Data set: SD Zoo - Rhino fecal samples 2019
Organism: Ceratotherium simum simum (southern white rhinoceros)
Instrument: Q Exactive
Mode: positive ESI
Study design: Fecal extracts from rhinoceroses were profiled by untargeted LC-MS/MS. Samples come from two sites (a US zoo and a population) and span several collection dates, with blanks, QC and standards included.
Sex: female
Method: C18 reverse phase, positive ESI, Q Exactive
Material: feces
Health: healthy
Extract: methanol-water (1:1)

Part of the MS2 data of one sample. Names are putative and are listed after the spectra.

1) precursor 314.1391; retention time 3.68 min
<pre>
    {87.0545, 57}
    {89.1021, 57}
    {121.0651, 344} C8H9O+
    {138.8890, 69}
    {145.0282, 330} C9H5O2+
    {177.0549, 1000} C10H9O3+
    {208.1677, 67}
    {295.0949, 163}
    {314.1400, 201} precursor
</pre>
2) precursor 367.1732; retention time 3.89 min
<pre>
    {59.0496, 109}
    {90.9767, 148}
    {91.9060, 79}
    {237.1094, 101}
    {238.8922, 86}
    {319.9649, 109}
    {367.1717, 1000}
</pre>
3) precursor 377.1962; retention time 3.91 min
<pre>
    {81.0701, 62} C6H9+
    {161.0600, 117} C10H9O2+
    {165.0546, 74} C9H9O3+
    {173.0599, 56} C11H9O2+
    {175.0756, 111} C11H11O2+
    {177.0547, 729} C10H9O3+
    {191.0705, 117} C11H11O3+
    {201.0542, 66} C12H9O3+
    {203.0701, 181} C12H11O3+
    {205.0863, 67} C12H13O3+
    {215.0706, 203} C13H11O3+
    {216.1383, 68}
    {217.0860, 168} C13H13O3+
    {229.0863, 213} C14H13O3+
    {243.1016, 118} C15H15O3+
    {299.1646, 112} C19H23O3+
    {313.1436, 118} C19H21O4+
    {323.1649, 128} C21H23O3+
    {331.1533, 74}
    {341.1751, 1000} C21H25O4+
    {342.1777, 129}
    {359.1856, 628} C21H27O5+
</pre>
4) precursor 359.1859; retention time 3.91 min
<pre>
    {81.0698, 41} C6H9+
    {93.0701, 55} C7H9+
    {95.0858, 53} C7H11+
    {123.0421, 105}
    {149.0599, 81} C9H9O2+
    {161.0605, 91} C10H9O2+
    {175.0751, 50} C11H11O2+
    {177.0545, 468} C10H9O3+
    {187.0764, 88} C12H11O2+
    {191.0699, 60} C11H11O3+
    {201.0907, 79} C13H13O2+
    {203.0703, 150} C12H11O3+
    {215.0702, 95} C13H11O3+
    {217.0864, 124} C13H13O3+
    {229.0864, 172} C14H13O3+
    {237.2707, 46}
    {243.1006, 77}
    {274.7946, 47}
    {323.1641, 95} C21H23O3+
    {341.1749, 626} C21H25O4+
    {342.1787, 70}
    {359.1848, 1000} precursor
</pre>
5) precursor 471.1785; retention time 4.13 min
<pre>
    {123.0420, 111} C5H8NaO2+
    {209.0788, 61} C9H14NaO4+
    {285.8213, 60}
    {391.7023, 80}
    {471.1779, 1000} precursor
</pre>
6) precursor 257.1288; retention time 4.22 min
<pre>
    {63.8991, 34}
    {65.9639, 34}
    {120.0442, 37} C7H6NO+
    {121.9623, 36}
    {140.0683, 434}
    {171.9141, 34}
    {172.9751, 36}
    {184.1129, 37} C13H14N+
    {187.0877, 54} C11H11N2O+
    {200.0949, 40}
    {201.1384, 91} C13H17N2+
    {212.1075, 161} C14H14NO+
    {227.0816, 60} C13H11N2O2+
    {228.0892, 257} C13H12N2O2+•
    {229.0984, 260} C13H13N2O2+
    {229.1340, 763} C14H17N2O+
    {240.1028, 61} C15H14NO2+
    {242.1053, 176} C14H14N2O2+•
    {242.7434, 39}
    {257.1288, 1000} precursor
</pre>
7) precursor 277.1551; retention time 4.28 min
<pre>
    {122.0602, 77} C7H8NO+
    {138.0916, 118} C8H12NO+
    {140.0708, 444} C7H10NO2+
    {164.0709, 72} C9H10NO2+
    {190.0865, 80} C11H12NO2+
    {204.1021, 80} C12H14NO2+
    {231.1498, 159} C14H19N2O+
    {232.1333, 140} C14H18NO2+
    {260.1286, 1000} C15H18NO3+
    {261.1326, 84}
    {277.1515, 127}
</pre>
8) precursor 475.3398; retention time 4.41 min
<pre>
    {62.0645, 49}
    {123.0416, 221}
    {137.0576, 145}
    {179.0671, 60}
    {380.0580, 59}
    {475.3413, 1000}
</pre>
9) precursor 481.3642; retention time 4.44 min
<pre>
    {100.0759, 77} C5H10NO+
    {112.1124, 70} C7H14N+
    {129.1388, 69} C7H17N2+
    {199.1448, 35} C10H19N2O2+
    {293.2116, 829} C18H29O3+
    {294.2168, 42}
    {392.2810, 83} C23H38NO4+
    {463.3535, 224} C27H47N2O4+
    {481.3647, 1000} precursor
</pre>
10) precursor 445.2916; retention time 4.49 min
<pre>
    {69.0703, 81} C5H9+
    {76.0397, 373} C2H6NO2+
    {81.0700, 55} C6H9+
    {83.0855, 50} C6H11+
    {84.0446, 201} C4H6NO+
    {95.0857, 55} C7H11+
    {102.0553, 87} C4H8NO2+
    {109.1015, 68} C8H13+
    {119.0855, 147} C9H11+
    {123.1170, 55} C9H15+
    {130.0501, 1000} C5H8NO3+
    {141.0656, 56} C6H9N2O2+
    {142.0500, 585} C6H8NO3+
    {143.0531, 51}
    {187.0715, 537} C7H11N2O4+
    {188.0554, 217} C7H10NO5+
    {205.0822, 959} C7H13N2O5+
    {206.0859, 54}
    {223.2060, 63} C15H27O+
    {240.2319, 75} C15H30NO+
    {352.2487, 156} C20H34NO4+
    {427.2810, 193} C22H39N2O6+
</pre>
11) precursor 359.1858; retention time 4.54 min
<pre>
    {67.0548, 181} C5H7+
    {79.0545, 90} C6H7+
    {81.0701, 461} C6H9+
    {93.0700, 292} C7H9+
    {95.0856, 196} C7H11+
    {97.0650, 135} C6H9O+
    {107.0856, 81} C8H11+
    {123.0415, 79}
    {131.0853, 82} C10H11+
    {135.1166, 171} C10H15+
    {149.1325, 193} C11H17+
    {159.1171, 195} C12H15+
    {161.0594, 97} C10H9O2+
    {165.0549, 442} C9H9O3+
    {175.0398, 180} C10H7O3+
    {175.0754, 86} C11H11O2+
    {177.1272, 172} C12H17O+
    {195.1378, 102} C12H19O2+
    {201.0544, 141} C12H9O3+
    {203.0702, 166} C12H11O3+
    {341.1742, 211}
    {359.1849, 1000} precursor
</pre>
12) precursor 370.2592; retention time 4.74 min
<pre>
    {81.0702, 53} C6H9+
    {84.0446, 251} C4H6NO+
    {95.0858, 62} C7H11+
    {102.0552, 265} C4H8NO2+
    {109.1013, 71} C8H13+
    {130.0501, 663} C5H8NO3+
    {135.1172, 43} C10H15+
    {148.0606, 1000} C5H10NO4+
    {370.2614, 56} precursor
</pre>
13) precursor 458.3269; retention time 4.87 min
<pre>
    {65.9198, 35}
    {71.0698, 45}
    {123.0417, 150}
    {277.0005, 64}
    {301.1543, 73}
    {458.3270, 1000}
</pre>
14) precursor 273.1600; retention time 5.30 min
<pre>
    {70.0655, 56} C4H8N+
    {75.9929, 43}
    {90.9910, 54}
    {98.0329, 49}
    {106.0858, 69} C4H12NO2+
    {108.0808, 391} C7H10N+
    {120.0809, 182} C8H10N+
    {135.0810, 58} C9H11O+
    {137.0961, 80} C9H13O+
    {138.0917, 64} C8H12NO+
    {163.9653, 53}
    {188.1069, 124} C12H14NO+
    {192.1789, 49}
    {202.1229, 53} C13H16NO+
    {216.1266, 71}
    {217.1689, 57}
    {228.1401, 73}
    {245.1650, 729} C15H21N2O+
    {254.2477, 76}
    {255.1494, 116} C16H19N2O+
    {255.1737, 71}
    {273.1605, 1000} precursor
</pre>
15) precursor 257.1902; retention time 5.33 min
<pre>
    {58.0658, 63}
    {95.0858, 114} C7H11+
    {105.0699, 67} C8H9+
    {107.0858, 67} C8H11+
    {109.1011, 120} C8H13+
    {119.0856, 117} C9H11+
    {121.1013, 956} C9H13+
    {135.0805, 152} C9H11O+
    {137.0961, 70} C9H13O+
    {140.0684, 426}
    {143.0860, 60} C11H11+
    {145.1010, 96} C11H13+
    {157.1013, 103} C12H13+
    {159.1166, 123} C12H15+
    {173.1327, 161} C13H17+
    {187.1495, 58}
    {197.1323, 102} C15H17+
    {199.1485, 361} C15H19+
    {201.1272, 65} C14H17O+
    {213.1635, 127} C16H21+
    {239.1798, 172} C18H23+
    {257.1903, 1000} precursor
</pre>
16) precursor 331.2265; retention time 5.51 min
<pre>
    {53.9883, 58}
    {64.9779, 118}
    {81.0703, 79} C6H9+
    {135.0806, 1000} C9H11O+
    {135.1170, 106} C10H15+
    {161.0960, 314} C11H13O+
    {173.0961, 104} C12H13O+
    {175.1117, 283} C12H15O+
    {185.0957, 70} C13H13O+
    {189.1274, 91} C13H17O+
    {270.0275, 75}
    {305.8083, 81}
    {313.2174, 322} C21H29O2+
    {331.2261, 303} precursor
</pre>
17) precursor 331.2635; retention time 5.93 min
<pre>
    {69.0704, 85} C5H9+
    {81.0703, 77} C6H9+
    {93.0700, 102} C7H9+
    {95.0857, 140} C7H11+
    {105.0703, 86} C8H9+
    {107.0858, 96} C8H11+
    {119.0857, 212} C9H11+
    {121.1015, 68} C9H13+
    {133.1014, 108} C10H13+
    {135.0806, 91} C9H11O+
    {135.1170, 82} C10H15+
    {147.1168, 138} C11H15+
    {153.0540, 70}
    {161.1331, 130} C12H17+
    {175.1485, 68} C13H19+
    {191.1428, 98} C13H19O+
    {231.7541, 73}
    {303.2685, 566} C21H35O+
    {306.9640, 70}
    {313.2207, 68}
    {313.2541, 105} C22H33O+
    {331.2630, 1000} precursor
</pre>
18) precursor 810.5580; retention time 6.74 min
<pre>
    {51.0348, 61}
    {57.0705, 162} C4H9+
    {71.0859, 315} C5H11+
    {85.1015, 199} C6H13+
    {87.0443, 267} C4H7O2+
    {89.0599, 1000} C4H9O2+
    {113.0617, 55}
    {121.0651, 120} C8H9O+
    {131.0704, 78} C6H11O3+
    {133.0866, 372} C6H13O3+
    {147.0800, 88} C10H11O+
    {163.9290, 48}
    {177.1124, 77} C8H17O4+
    {247.2058, 113} C17H27O+
    {291.2331, 100} C19H31O2+
    {363.3865, 70}
    {380.3039, 60}
    {685.2253, 69}
</pre>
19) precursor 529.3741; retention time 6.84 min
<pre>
    {57.0705, 183} C4H9+
    {71.0860, 337} C5H11+
    {85.1013, 283} C6H13+
    {87.0444, 66} C4H7O2+
    {89.0599, 1000}
    {121.0649, 352} C8H9O+
    {133.0860, 587}
    {147.0804, 98} C10H11O+
    {165.0912, 265} C10H13O2+
    {177.1120, 94}
    {202.1882, 45}
    {209.1184, 94} C12H17O3+
    {247.2073, 241}
    {255.7549, 56}
    {291.2313, 196}
</pre>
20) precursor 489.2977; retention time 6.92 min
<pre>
    {79.0967, 62}
    {130.0592, 69}
    {201.0896, 120} C11H14NaO2+
    {233.9886, 66}
    {293.1512, 882} C18H22NaO2+
    {294.1545, 81}
    {308.1750, 92} C19H25NaO2+•
    {489.2982, 1000} precursor
</pre>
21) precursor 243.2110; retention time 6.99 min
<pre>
    {79.0546, 37} C6H7+
    {81.0703, 161} C6H9+
    {93.0698, 39} C7H9+
    {95.0857, 137} C7H11+
    {105.0704, 51} C8H9+
    {107.0857, 57} C8H11+
    {109.1013, 40} C8H13+
    {119.0861, 39} C9H11+
    {121.1015, 72} C9H13+
    {126.1288, 36}
    {127.9045, 38}
    {133.1009, 73} C10H13+
    {135.1170, 89} C10H15+
    {147.1169, 148} C11H15+
    {149.1329, 99} C11H17+
    {161.1323, 92} C12H17+
    {173.1325, 73} C13H17+
    {175.1484, 50} C13H19+
    {187.1485, 144} C14H19+
    {201.1636, 49} C15H21+
    {243.2114, 1000} precursor
</pre>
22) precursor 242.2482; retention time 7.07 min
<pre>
    {57.0706, 72} C4H9+
    {71.0857, 65} C5H11+
    {136.9005, 54}
    {242.2483, 1000} precursor
</pre>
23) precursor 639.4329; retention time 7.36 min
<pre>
    {72.0811, 126} C4H10N+
    {86.0966, 230} C5H12N+
    {100.1122, 1000} C6H14N+
    {101.1155, 50}
    {154.1227, 45} C9H16NO+
    {228.1596, 110} C12H22NO3+
    {285.2181, 66} C15H29N2O3+
    {299.2327, 179} C16H31N2O3+
    {327.2283, 182} C17H31N2O4+
    {611.4388, 78} C32H59N4O7+
</pre>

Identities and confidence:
1 (314.1391): Ion formula C18H20NO4+; adduct and structure open. Class: Phenols.
2 (367.1732): No annotation.
3 (377.1962): Likely formula C21H28O6 ([M+H]+, ion C21H29O6+).
4 (359.1859): Ion formula C21H27O5+; adduct and structure open. Co-elutes with 3, which gives this ion as a fragment: possibly formed in the source.
5 (471.1785): Likely formula C27H28O6 ([M+Na]+, ion C27H28NaO6+). This ion alone may not settle the call.
6 (257.1288): Ion formula C15H17N2O2+; adduct and structure open.
7 (277.1551): Ion formula C15H21N2O3+; adduct and structure open.
8 (475.3398): Unknown.
9 (481.3642): Best ion formula, uncertain: C27H49N2O5+.
10 (445.2916): Likely formula C22H40N2O7 ([M+H]+, ion C22H41N2O7+). Class: Carboxylic acids and derivatives.
11 (359.1858): Ion formula C21H27O5+; adduct and structure open.
12 (370.2592): Likely formula C20H35NO5 ([M+H]+, ion C20H36NO5+). Class: Carboxylic acids and derivatives.
13 (458.3269): Not annotated.
14 (273.1600): Likely formula C16H20N2O2 ([M+H]+, ion C16H21N2O2+).
Candidates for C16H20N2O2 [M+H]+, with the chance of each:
- CCc1c(C=O)[nH]c(C=C2NC(=O)C(C)=C2C)c1CC, p=7%
- CCC1=C(C)C(=O)NC1=Cc1[nH]c(C=O)c(CC)c1C, p=7%
- CCc1c(C=O)[nH]c(-c2[nH]c(C=O)c(CC)c2C)c1C, p=3%
- other, p=83%
15 (257.1902): Ion formula C18H25O+; adduct and structure open.
Candidates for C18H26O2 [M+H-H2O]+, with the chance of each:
- CC(=O)C=CC=C(C)C=CC1=C(C)C(O)CCC1(C)C, p=15%
- CC(=O)C=CC=C(C)C=CC1C(C)=CC(O)CC1(C)C, p=11%
- other, p=74%
16 (331.2265): Best ion formula, uncertain: C21H31O3+.
17 (331.2635): Ion formula C22H35O2+; adduct and structure open.
18 (810.5580): Likely formula C41H76O14 ([M+NH4]+, ion C41H80NO14+). Class: Phenol ethers.
Candidates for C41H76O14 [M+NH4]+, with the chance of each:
- CCCCCCCCCc1ccc(OCCOCCOCCOCCOCCOCCOCCOCCOCCOCCOCCOCCOCCO)cc1, p=46%
- CCCCCCC(C)(C)c1ccc(OCCOCCOCCOCCOCCOCCOCCOCCOCCOCCOCCOCCOCCO)cc1, p=7%
- CCC(C)CCC(CC)c1ccc(OCCOCCOCCOCCOCCOCCOCCOCCOCCOCCOCCOCCOCCO)cc1, p=5%
- CCCCCC(C)(CC)c1ccc(OCCOCCOCCOCCOCCOCCOCCOCCOCCOCCOCCOCCOCCO)cc1, p=4%
- other, p=38%
19 (529.3741): Likely formula C29H52O8 ([M+H]+, ion C29H53O8+).
Candidates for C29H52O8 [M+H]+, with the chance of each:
- CCCCCCCCCc1ccc(OCCOCCOCCOCCOCCOCCOCCO)cc1, p=43%
- CCCCCCC(C)(C)c1ccc(OCCOCCOCCOCCOCCOCCOCCO)cc1, p=5%
- CCCCCCCCCc1ccccc1OCCOCCOCCOCCOCCOCCOCCO, p=3%
- other, p=49%
20 (489.2977): Likely formula C30H42O4 ([M+Na]+, ion C30H42NaO4+).
21 (243.2110): Ion formula C18H27+; adduct and structure open.
22 (242.2482): Ion formula C15H32NO+; adduct and structure open.
23 (639.4329): Likely formula C33H58N4O8 ([M+H]+, ion C33H59N4O8+). Class: Peptidomimetics.
Candidates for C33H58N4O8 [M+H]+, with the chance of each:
- Sporidesmolide-I, CC(C)CC1N=C(O)C(C(C)C)N=C(O)C(C(C)C)OC(=O)C(CC(C)C)N(C)C(=O)C(C(C)C)N=C(O)C(C(C)C)OC1=O, p=30%
- CC(C)CC1NC(=O)C(C(C)C)NC(=O)CC(C)COC(=O)C(CC(C)C)N(C)C(=O)C(C(C)C)NC(=O)C(C(C)C)OC1=O, p=15%
- other, p=55%
